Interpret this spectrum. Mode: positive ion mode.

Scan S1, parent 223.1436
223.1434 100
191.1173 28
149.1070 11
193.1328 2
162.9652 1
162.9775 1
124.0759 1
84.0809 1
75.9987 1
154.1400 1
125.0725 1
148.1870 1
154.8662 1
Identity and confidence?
Ion formula C12H19N2O2+; adduct and structure open. Confidence 0.96. tR 6.5 min.
Assigned peaks: m/z 223.1434 C12H19N2O2+ precursor | m/z 193.1328 C11H17N2O+ | m/z 191.1173 C11H15N2O+ | m/z 149.1070 C9H13N2+

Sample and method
Sample metadata: run type: pooled QC; method: positive ionization, MS/MS, C18 HPLC-HRMS
Title: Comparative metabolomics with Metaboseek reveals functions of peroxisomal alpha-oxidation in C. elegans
